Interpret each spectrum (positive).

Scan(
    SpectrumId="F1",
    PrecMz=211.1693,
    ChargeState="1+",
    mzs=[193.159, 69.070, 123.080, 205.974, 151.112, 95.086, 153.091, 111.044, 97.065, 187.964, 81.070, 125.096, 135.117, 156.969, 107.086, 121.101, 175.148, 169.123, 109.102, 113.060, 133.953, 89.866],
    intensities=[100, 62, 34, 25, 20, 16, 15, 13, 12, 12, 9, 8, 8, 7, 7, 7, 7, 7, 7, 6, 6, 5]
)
Likely formula C13H22O2 ([M+H]+, ion C13H23O2+). Estimated probability 0.97. Elutes at 361 s.
Peak formulas, by exact mass: m/z 193.159 C13H21O+; m/z 175.148 C13H19+; m/z 169.123 C10H17O2+; m/z 153.091 C9H13O2+; m/z 151.112 C10H15O+; m/z 135.117 C10H15+; m/z 125.096 C8H13O+; m/z 123.080 C8H11O+; m/z 121.101 C9H13+; m/z 113.060 C6H9O2+; m/z 111.044 C6H7O2+; m/z 109.102 C8H13+; m/z 107.086 C8H11+; m/z 97.065 C6H9O+; m/z 95.086 C7H11+; m/z 81.070 C6H9+; m/z 69.070 C5H9+
Ranked candidates for C13H22O2 [M+H]+: Neryl propionate, CCC(=O)OCC=C(C)CCC=C(C)C: 10%; something else: 90%

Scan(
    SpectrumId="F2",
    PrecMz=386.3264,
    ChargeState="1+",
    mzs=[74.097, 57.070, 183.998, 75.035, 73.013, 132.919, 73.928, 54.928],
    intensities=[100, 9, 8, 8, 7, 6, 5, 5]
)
The ion is C22H44NO4+. Estimated probability 1.00. Elutes at 570 s.
Peak formulas, by exact mass: m/z 74.097 C4H12N+; m/z 57.070 C4H9+

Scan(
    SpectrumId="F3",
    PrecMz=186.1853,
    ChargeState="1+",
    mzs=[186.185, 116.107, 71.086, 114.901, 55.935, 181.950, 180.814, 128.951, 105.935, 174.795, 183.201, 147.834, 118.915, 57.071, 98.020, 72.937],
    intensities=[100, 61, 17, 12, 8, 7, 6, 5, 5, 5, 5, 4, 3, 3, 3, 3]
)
Likely formula C11H23NO ([M+H]+, ion C11H24NO+). Estimated probability 0.99. Elutes at 555 s.
Peak formulas, by exact mass: m/z 186.185 C11H24NO+ (precursor); m/z 116.107 C6H14NO+; m/z 71.086 C5H11+; m/z 57.071 C4H9+

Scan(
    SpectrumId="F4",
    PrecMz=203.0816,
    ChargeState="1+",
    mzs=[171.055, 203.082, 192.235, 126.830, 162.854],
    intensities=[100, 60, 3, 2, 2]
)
Likely formula C11H10N2O2 ([M+H]+, ion C11H11N2O2+). Estimated probability 0.92. Elutes at 295 s.
Peak formulas, by exact mass: m/z 203.082 C11H11N2O2+ (precursor); m/z 171.055 C10H7N2O+

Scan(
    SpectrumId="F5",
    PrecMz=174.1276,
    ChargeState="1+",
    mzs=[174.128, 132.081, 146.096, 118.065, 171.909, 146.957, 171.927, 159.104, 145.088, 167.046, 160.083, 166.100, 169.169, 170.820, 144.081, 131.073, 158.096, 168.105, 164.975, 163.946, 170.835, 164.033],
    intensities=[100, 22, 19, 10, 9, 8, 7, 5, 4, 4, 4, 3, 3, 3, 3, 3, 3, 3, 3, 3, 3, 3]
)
Likely formula C12H15N ([M+H]+, ion C12H16N+). Estimated probability 0.91. Elutes at 599 s.
Peak formulas, by exact mass: m/z 174.128 C12H16N+ (precursor); m/z 159.104 C11H13N+•; m/z 158.096 C11H12N+; m/z 146.096 C10H12N+; m/z 145.088 C10H11N+•; m/z 144.081 C10H10N+; m/z 132.081 C9H10N+; m/z 131.073 C9H9N+•; m/z 118.065 C8H8N+
Ranked candidates for C12H15N [M+H]+: 2,2,4-Trimethyl-1,2-dihydroquinoline, CC1=CC(C)(C)Nc2ccccc21: 21%; Julolidine, c1cc2c3c(c1)CCCN3CCC2: 10%; something else: 69%

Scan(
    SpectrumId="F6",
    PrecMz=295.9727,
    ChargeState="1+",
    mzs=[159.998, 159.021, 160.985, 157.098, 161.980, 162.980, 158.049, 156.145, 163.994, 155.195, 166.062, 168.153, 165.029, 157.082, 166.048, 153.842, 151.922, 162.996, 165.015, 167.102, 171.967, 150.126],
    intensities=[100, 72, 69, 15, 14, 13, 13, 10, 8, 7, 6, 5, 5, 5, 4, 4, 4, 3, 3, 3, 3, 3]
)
No confident match or formula. Elutes at 639 s.

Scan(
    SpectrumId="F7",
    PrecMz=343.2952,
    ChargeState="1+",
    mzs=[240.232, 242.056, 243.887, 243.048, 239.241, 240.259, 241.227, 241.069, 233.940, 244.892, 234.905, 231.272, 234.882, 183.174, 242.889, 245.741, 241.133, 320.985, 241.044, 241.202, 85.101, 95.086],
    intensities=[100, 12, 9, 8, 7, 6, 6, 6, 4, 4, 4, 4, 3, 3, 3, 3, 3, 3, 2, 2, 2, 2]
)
The ion is C19H39N2O3+. Class: Carboxylic acids and derivatives. Estimated probability 1.00. Elutes at 463 s.
Peak formulas, by exact mass: m/z 240.232 C15H30NO+

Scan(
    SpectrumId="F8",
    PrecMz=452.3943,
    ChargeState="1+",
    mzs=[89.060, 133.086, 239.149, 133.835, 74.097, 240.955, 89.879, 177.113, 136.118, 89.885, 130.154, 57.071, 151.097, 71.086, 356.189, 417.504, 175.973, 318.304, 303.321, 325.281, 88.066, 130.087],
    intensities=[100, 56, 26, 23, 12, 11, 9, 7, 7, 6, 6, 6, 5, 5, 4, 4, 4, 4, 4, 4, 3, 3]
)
Likely formula C24H50O6 ([M+NH4]+, ion C24H54NO6+). Class: Organooxygen compounds. Estimated probability 0.92. Elutes at 653 s.
Peak formulas, by exact mass: m/z 239.149 C10H23O6+; m/z 151.097 C6H15O4+; m/z 71.086 C5H11+; m/z 57.071 C4H9+
Ranked candidates for C24H50O6 [M+NH4]+: CCCCCCCCCCCCCCOCCOCCOCCOCCOCCO: 30%; CCCCCCCCCCCCC(C)OCCOCCOCCOCCOCCO (in silico): 6%; CCCCCCCCCCCC(CC)OCCOCCOCCOCCOCCO (in silico): 3%; something else: 61%

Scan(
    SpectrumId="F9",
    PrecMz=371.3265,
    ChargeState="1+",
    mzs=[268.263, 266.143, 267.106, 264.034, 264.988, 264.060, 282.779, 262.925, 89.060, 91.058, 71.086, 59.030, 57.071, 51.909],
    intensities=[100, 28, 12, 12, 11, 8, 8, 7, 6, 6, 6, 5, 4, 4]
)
The ion is C21H43N2O3+. Estimated probability 0.97. Elutes at 540 s.
Peak formulas, by exact mass: m/z 268.263 C17H34NO+; m/z 71.086 C5H11+; m/z 57.071 C4H9+

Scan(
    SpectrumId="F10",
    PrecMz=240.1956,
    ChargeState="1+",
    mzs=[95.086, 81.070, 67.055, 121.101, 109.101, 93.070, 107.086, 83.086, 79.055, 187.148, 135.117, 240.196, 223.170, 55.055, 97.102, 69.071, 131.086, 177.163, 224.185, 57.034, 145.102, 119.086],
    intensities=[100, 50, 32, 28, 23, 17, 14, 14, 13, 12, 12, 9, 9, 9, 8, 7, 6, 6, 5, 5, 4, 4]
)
The ion is C14H26NO2+. Estimated probability 0.99. Elutes at 474 s.
Peak formulas, by exact mass: m/z 240.196 C14H26NO2+ (precursor); m/z 223.170 C14H23O2+; m/z 187.148 C14H19+; m/z 177.163 C13H21+; m/z 145.102 C11H13+; m/z 135.117 C10H15+; m/z 131.086 C10H11+; m/z 121.101 C9H13+; m/z 109.101 C8H13+; m/z 107.086 C8H11+; m/z 97.102 C7H13+; m/z 95.086 C7H11+; m/z 93.070 C7H9+; m/z 83.086 C6H11+; m/z 81.070 C6H9+; m/z 79.055 C6H7+; m/z 69.071 C5H9+; m/z 67.055 C5H7+; m/z 57.034 C3H5O+; m/z 55.055 C4H7+

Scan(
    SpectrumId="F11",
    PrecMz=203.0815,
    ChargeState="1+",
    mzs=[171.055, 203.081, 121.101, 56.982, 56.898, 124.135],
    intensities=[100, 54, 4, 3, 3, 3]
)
Likely formula C11H10N2O2 ([M+H]+, ion C11H11N2O2+). Estimated probability 0.92. Elutes at 556 s.
Peak formulas, by exact mass: m/z 203.081 C11H11N2O2+ (precursor); m/z 171.055 C10H7N2O+

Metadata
Acquired on: Q Exactive HF
Sample metadata: run type: blank
Dataset: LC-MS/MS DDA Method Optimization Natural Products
Keywords: Natural compounds, Parameters, DDA
